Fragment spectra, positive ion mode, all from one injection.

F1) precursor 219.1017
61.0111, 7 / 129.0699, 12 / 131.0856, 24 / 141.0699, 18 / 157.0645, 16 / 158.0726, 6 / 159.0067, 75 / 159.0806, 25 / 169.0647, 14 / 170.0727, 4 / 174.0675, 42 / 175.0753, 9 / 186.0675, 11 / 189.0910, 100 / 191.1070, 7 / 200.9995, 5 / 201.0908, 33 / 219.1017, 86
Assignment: Composition C13H15O3+; not identified further. Estimated probability 1.00. RT 91 s.
Peak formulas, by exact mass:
m/z 219.1017 C13H15O3+ precursor
m/z 201.0908 C13H13O2+
m/z 191.1070 C12H15O2+
m/z 189.0910 C12H13O2+
m/z 186.0675 C12H10O2+•
m/z 175.0753 C11H11O2+
m/z 174.0675 C11H10O2+•
m/z 169.0647 C12H9O+
m/z 159.0806 C11H11O+
m/z 157.0645 C11H9O+
m/z 141.0699 C11H9+
m/z 131.0856 C10H11+
m/z 129.0699 C10H9+
Candidates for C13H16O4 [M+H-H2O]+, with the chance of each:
COc1cc(C2OCC3COCC32)ccc1O, p=7%
COc1cc(C23COCC2COC3)ccc1O, p=3%
none of these, p=90%

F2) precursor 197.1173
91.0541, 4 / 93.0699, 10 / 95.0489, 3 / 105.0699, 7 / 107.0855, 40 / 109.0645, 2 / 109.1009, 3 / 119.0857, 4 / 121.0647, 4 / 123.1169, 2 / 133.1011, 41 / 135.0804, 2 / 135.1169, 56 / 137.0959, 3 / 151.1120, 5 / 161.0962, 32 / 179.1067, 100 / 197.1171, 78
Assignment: Putatively Loliolide (C11H16O3, [M+H]+): CC1(C)CC(O)CC2(C)OC(=O)C=C12. Compound class: Organoheterocyclic compounds / Benzofurans. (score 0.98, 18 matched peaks). RT 97 s.
Peak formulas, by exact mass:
m/z 197.1171 C11H17O3+ precursor
m/z 179.1067 C11H15O2+
m/z 161.0962 C11H13O+
m/z 151.1120 C10H15O+
m/z 137.0959 C9H13O+
m/z 135.1169 C10H15+
m/z 135.0804 C9H11O+
m/z 133.1011 C10H13+
m/z 123.1169 C9H15+
m/z 121.0647 C8H9O+
m/z 119.0857 C9H11+
m/z 109.1009 C8H13+
m/z 109.0645 C7H9O+
m/z 107.0855 C8H11+
m/z 105.0699 C8H9+
m/z 95.0489 C6H7O+
m/z 93.0699 C7H9+
m/z 91.0541 C7H7+

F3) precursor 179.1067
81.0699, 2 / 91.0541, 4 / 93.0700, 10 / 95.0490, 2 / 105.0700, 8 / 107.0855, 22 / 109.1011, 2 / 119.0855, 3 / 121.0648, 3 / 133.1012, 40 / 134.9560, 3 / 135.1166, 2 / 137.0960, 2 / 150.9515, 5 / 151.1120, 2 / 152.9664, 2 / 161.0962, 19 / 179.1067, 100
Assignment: Composition C11H15O2+; not identified further. Estimated probability 1.00. Possibly an in-source product of F2. RT 98 s.
Peak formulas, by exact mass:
m/z 179.1067 C11H15O2+ precursor
m/z 161.0962 C11H13O+
m/z 151.1120 C10H15O+
m/z 137.0960 C9H13O+
m/z 135.1166 C10H15+
m/z 133.1012 C10H13+
m/z 121.0648 C8H9O+
m/z 119.0855 C9H11+
m/z 109.1011 C8H13+
m/z 107.0855 C8H11+
m/z 105.0700 C8H9+
m/z 95.0490 C6H7O+
m/z 93.0700 C7H9+
m/z 91.0541 C7H7+
m/z 81.0699 C6H9+

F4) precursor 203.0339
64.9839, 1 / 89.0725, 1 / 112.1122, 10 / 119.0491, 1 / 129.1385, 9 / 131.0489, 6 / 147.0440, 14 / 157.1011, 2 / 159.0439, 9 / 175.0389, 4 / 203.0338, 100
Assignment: C11H7O4+; most likely C11H6O4 as [M+H]+. No structure assigned. Class: Coumarins and derivatives. Estimated probability 0.99. RT 99 s.
Peak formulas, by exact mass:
m/z 203.0338 C11H7O4+ precursor
m/z 175.0389 C10H7O3+
m/z 159.0439 C10H7O2+
m/z 147.0440 C9H7O2+
m/z 131.0489 C9H7O+
m/z 119.0491 C8H7O+
Candidates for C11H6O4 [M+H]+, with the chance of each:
Bergaptol, O=c1ccc2c(O)c3ccoc3cc2o1, p=24%
Xanthotoxol, O=c1ccc2cc3ccoc3c(O)c2o1, p=11%
Isobergaptol, O=c1ccc2c(O)cc3occc3c2o1, p=6%
O=c1ccc2c(cc(O)c3ccoc32)o1 (in silico), p=3%
none of these, p=56%

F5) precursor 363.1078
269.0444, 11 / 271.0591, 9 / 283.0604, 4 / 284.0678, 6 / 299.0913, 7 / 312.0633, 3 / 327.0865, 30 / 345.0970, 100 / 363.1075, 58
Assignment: C18H19O8+; most likely C18H18O8 as [M+H]+. No structure assigned. Class: Benzopyrans. Estimated probability 1.00. RT 107 s.
Peak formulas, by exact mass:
m/z 363.1075 C18H19O8+ precursor
m/z 345.0970 C18H17O7+
m/z 327.0865 C18H15O6+
m/z 299.0913 C17H15O5+
m/z 269.0444 C15H9O5+
Candidates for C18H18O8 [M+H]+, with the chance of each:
Secosterigmatocystin, COc1cc(O)c(C(CO)C(O)CO)c2oc3cccc(O)c3c(=O)c12, p=30%
none of these, p=70%

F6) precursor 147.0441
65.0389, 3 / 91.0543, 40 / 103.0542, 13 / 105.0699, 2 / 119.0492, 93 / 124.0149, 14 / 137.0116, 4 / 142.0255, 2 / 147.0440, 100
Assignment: Composition C9H7O2+; not identified further. Estimated probability 1.00. RT 116 s.
Peak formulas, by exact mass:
m/z 147.0440 C9H7O2+ precursor
m/z 119.0492 C8H7O+
m/z 103.0542 C8H7+
m/z 91.0543 C7H7+

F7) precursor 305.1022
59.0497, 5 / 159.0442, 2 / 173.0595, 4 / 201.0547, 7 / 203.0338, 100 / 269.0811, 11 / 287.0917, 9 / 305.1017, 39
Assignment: C16H17O6+; most likely C16H16O6 as [M+H]+. No structure assigned. Class: Coumarins and derivatives. Estimated probability 1.00. RT 117 s.
Peak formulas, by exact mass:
m/z 305.1017 C16H17O6+ precursor
m/z 287.0917 C16H15O5+
m/z 269.0811 C16H13O4+
m/z 203.0338 C11H7O4+
m/z 201.0547 C12H9O3+
m/z 59.0497 C3H7O+
Candidates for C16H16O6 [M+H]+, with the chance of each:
Oxypeucedanin, CC(C)(O)C(O)COc1c2ccoc2cc2oc(=O)ccc12, p=16%
Heraclenol, CC(C)(O)C(O)COc1c2occc2cc2ccc(=O)oc12, p=4%
none of these, p=80%

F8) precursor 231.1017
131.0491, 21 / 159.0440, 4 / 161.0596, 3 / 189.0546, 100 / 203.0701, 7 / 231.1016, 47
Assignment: Composition C14H15O3+; not identified further. Class: Coumarins and derivatives. Estimated probability 1.00. RT 121 s.
Peak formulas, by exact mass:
m/z 231.1016 C14H15O3+ precursor
m/z 203.0701 C12H11O3+
m/z 189.0546 C11H9O3+
m/z 131.0491 C9H7O+

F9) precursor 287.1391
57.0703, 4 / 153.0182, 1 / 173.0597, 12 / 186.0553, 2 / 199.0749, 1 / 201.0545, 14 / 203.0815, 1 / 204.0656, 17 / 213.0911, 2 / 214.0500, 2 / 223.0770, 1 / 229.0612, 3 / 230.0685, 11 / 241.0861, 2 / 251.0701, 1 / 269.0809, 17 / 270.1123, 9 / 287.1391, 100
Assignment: Composition C16H19N2O3+; not identified further. Estimated probability 0.95. RT 123 s.
Peak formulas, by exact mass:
m/z 287.1391 C16H19N2O3+ precursor
m/z 270.1123 C16H16NO3+
m/z 241.0861 C15H13O3+
m/z 230.0685 C12H10N2O3+•
m/z 229.0612 C12H9N2O3+
m/z 214.0500 C12H8NO3+
m/z 213.0911 C14H13O2+
m/z 204.0656 C11H10NO3+
m/z 203.0815 C11H11N2O2+
m/z 201.0545 C12H9O3+
m/z 199.0749 C13H11O2+
m/z 186.0553 C11H8NO2+
m/z 173.0597 C11H9O2+
m/z 57.0703 C4H9+

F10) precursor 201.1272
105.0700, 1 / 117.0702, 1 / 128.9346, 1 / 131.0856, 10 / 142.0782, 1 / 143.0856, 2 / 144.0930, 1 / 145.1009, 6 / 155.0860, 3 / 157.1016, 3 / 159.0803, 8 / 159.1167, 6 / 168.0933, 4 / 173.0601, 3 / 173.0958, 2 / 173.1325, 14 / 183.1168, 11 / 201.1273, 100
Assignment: Composition C14H17O+; not identified further. Estimated probability 1.00. RT 132 s.
Peak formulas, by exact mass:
m/z 201.1273 C14H17O+ precursor
m/z 183.1168 C14H15+
m/z 173.1325 C13H17+
m/z 173.0958 C12H13O+
m/z 168.0933 C13H12+•
m/z 159.1167 C12H15+
m/z 159.0803 C11H11O+
m/z 157.1016 C12H13+
m/z 155.0860 C12H11+
m/z 145.1009 C11H13+
m/z 143.0856 C11H11+
m/z 131.0856 C10H11+
m/z 117.0702 C9H9+
m/z 105.0700 C8H9+

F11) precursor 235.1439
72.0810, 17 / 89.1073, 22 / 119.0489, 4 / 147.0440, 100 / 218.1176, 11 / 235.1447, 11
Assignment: Composition C13H19N2O2+; not identified further. Class: Cinnamic acids and derivatives. Estimated probability 1.00. RT 134 s.
Peak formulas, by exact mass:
m/z 235.1447 C13H19N2O2+ precursor
m/z 218.1176 C13H16NO2+
m/z 147.0440 C9H7O2+
m/z 119.0489 C8H7O+
m/z 89.1073 C4H13N2+
m/z 72.0810 C4H10N+

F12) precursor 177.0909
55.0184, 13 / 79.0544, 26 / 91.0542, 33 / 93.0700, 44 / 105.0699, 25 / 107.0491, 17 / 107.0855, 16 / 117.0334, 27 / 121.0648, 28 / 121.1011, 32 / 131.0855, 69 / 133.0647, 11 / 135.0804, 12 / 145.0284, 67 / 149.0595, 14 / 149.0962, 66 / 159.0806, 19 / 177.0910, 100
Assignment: Composition C11H13O2+; not identified further. Estimated probability 1.00. RT 139 s.
Peak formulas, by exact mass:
m/z 177.0910 C11H13O2+ precursor
m/z 159.0806 C11H11O+
m/z 149.0962 C10H13O+
m/z 149.0595 C9H9O2+
m/z 135.0804 C9H11O+
m/z 133.0647 C9H9O+
m/z 131.0855 C10H11+
m/z 121.1011 C9H13+
m/z 121.0648 C8H9O+
m/z 117.0334 C8H5O+
m/z 107.0855 C8H11+
m/z 107.0491 C7H7O+
m/z 105.0699 C8H9+
m/z 93.0700 C7H9+
m/z 91.0542 C7H7+
m/z 79.0544 C6H7+
m/z 55.0184 C3H3O+

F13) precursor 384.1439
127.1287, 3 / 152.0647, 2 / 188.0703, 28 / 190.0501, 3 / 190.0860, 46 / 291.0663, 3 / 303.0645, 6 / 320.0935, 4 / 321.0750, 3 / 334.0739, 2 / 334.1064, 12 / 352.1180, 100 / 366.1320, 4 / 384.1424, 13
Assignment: C21H21NO6, [M+H]+: Rhoeadine or an isomer (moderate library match). COC1OC2c3cc4c(cc3CCN(C)C2c2ccc3c(c21)OCO3)OCO4. Belongs to Rhoeadine alkaloids. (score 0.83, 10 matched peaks). RT 143 s.
Peak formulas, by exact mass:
m/z 384.1424 C21H22NO6+ precursor
m/z 352.1180 C20H18NO5+
m/z 334.1064 C20H16NO4+
m/z 303.0645 C19H11O4+
m/z 291.0663 C18H11O4+
m/z 190.0860 C11H12NO2+
m/z 190.0501 C10H8NO3+
m/z 188.0703 C11H10NO2+

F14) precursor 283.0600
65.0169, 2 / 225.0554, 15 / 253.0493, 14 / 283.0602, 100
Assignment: Composition C16H11O5+; not identified further. Estimated probability 1.00. RT 143 s.
Peak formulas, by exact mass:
m/z 283.0602 C16H11O5+ precursor
m/z 253.0493 C15H9O4+
m/z 225.0554 C14H9O3+
Candidates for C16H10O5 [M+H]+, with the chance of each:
Pseudobaptigenin, O=c1c(-c2ccc3c(c2)OCO3)coc2cc(O)ccc12, p=11%
Dehydromaackiain, Oc1ccc2c(c1)OCc1c-2oc2cc3c(cc12)OCO3, p=7%
none of these, p=82%

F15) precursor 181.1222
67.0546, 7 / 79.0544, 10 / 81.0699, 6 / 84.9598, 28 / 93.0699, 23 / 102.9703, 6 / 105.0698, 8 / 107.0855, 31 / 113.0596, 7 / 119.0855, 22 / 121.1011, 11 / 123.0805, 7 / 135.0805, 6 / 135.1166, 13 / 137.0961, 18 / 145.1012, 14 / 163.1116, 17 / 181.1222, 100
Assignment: Composition C11H17O2+; not identified further. Estimated probability 1.00. RT 144 s.
Peak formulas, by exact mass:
m/z 181.1222 C11H17O2+ precursor
m/z 163.1116 C11H15O+
m/z 145.1012 C11H13+
m/z 137.0961 C9H13O+
m/z 135.1166 C10H15+
m/z 135.0805 C9H11O+
m/z 123.0805 C8H11O+
m/z 121.1011 C9H13+
m/z 119.0855 C9H11+
m/z 113.0596 C6H9O2+
m/z 107.0855 C8H11+
m/z 105.0698 C8H9+
m/z 93.0699 C7H9+
m/z 81.0699 C6H9+
m/z 79.0544 C6H7+
m/z 67.0546 C5H7+

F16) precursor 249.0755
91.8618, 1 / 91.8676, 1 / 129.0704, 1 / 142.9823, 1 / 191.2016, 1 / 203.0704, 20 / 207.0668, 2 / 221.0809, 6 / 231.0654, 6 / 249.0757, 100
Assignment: Composition C13H13O5+; not identified further. Estimated probability 1.00. RT 151 s.
Peak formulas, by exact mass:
m/z 249.0757 C13H13O5+ precursor
m/z 231.0654 C13H11O4+
m/z 221.0809 C12H13O4+
m/z 203.0704 C12H11O3+
m/z 129.0704 C10H9+

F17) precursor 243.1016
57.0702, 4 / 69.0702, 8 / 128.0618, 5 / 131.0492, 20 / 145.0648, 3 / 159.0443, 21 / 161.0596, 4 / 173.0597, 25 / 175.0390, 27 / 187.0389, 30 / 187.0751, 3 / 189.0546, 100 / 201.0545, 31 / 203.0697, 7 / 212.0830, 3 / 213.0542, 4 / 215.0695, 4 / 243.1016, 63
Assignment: Composition C15H15O3+; not identified further. Class: Coumarins and derivatives. Estimated probability 1.00. RT 151 s.
Peak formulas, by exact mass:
m/z 243.1016 C15H15O3+ precursor
m/z 215.0695 C13H11O3+
m/z 203.0697 C12H11O3+
m/z 201.0545 C12H9O3+
m/z 189.0546 C11H9O3+
m/z 187.0389 C11H7O3+
m/z 175.0390 C10H7O3+
m/z 173.0597 C11H9O2+
m/z 159.0443 C10H7O2+
m/z 131.0492 C9H7O+
m/z 69.0702 C5H9+
m/z 57.0702 C4H9+

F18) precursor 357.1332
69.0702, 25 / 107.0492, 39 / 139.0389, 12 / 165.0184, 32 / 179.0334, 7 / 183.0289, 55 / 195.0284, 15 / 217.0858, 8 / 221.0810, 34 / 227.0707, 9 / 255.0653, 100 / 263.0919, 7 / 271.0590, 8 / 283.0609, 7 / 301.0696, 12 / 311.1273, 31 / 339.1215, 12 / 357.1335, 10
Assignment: Composition C20H21O6+; not identified further. Estimated probability 1.00. RT 152 s.
Peak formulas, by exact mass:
m/z 357.1335 C20H21O6+ precursor
m/z 311.1273 C19H19O4+
m/z 301.0696 C16H13O6+
m/z 283.0609 C16H11O5+
m/z 263.0919 C14H15O5+
m/z 255.0653 C15H11O4+
m/z 227.0707 C14H11O3+
m/z 221.0810 C12H13O4+
m/z 217.0858 C13H13O3+
m/z 195.0284 C9H7O5+
m/z 183.0289 C8H7O5+
m/z 179.0334 C9H7O4+
m/z 165.0184 C8H5O4+
m/z 139.0389 C7H7O3+
m/z 107.0492 C7H7O+
m/z 69.0702 C5H9+

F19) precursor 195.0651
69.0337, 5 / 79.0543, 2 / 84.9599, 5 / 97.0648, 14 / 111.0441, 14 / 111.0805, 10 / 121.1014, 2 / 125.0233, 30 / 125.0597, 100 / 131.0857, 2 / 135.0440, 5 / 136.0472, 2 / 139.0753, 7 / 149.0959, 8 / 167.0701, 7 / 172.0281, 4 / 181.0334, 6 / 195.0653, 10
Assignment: Composition C10H11O4+; not identified further. Class: Pyrans. Estimated probability 1.00. RT 153 s.
Peak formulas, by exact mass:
m/z 195.0653 C10H11O4+ precursor
m/z 167.0701 C9H11O3+
m/z 139.0753 C8H11O2+
m/z 135.0440 C8H7O2+
m/z 125.0597 C7H9O2+
m/z 125.0233 C6H5O3+
m/z 111.0805 C7H11O+
m/z 111.0441 C6H7O2+
m/z 97.0648 C6H9O+
m/z 69.0337 C4H5O+

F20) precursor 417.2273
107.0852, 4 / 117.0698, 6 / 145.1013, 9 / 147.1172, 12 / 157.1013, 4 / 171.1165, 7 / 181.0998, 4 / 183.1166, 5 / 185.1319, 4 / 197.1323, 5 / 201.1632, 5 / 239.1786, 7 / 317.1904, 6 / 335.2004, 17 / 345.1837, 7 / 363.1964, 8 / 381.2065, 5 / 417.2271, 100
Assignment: Composition C24H33O6+; not identified further. Class: Steroids and steroid derivatives. Estimated probability 1.00. RT 160 s.
Peak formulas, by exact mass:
m/z 417.2271 C24H33O6+ precursor
m/z 381.2065 C24H29O4+
m/z 363.1964 C24H27O3+
m/z 345.1837 C24H25O2+
m/z 335.2004 C23H27O2+
m/z 317.1904 C23H25O+
m/z 239.1786 C18H23+
m/z 201.1632 C15H21+
m/z 197.1323 C15H17+
m/z 185.1319 C14H17+
m/z 183.1166 C14H15+
m/z 171.1165 C13H15+
m/z 157.1013 C12H13+
m/z 147.1172 C11H15+
m/z 145.1013 C11H13+
m/z 117.0698 C9H9+
m/z 107.0852 C8H11+

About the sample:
MS platform: Q Exactive
This injection: material: NIH natural products library pooled plates 8, 10, 18, 20, 28; method: ddMS2 collision energy 10 eV with in-source fragmentation; run type: standard
Study: IIN - Benchmarking dataset - NIH Natural Products - Dilutions and in-source fragmentation experiments
Accession: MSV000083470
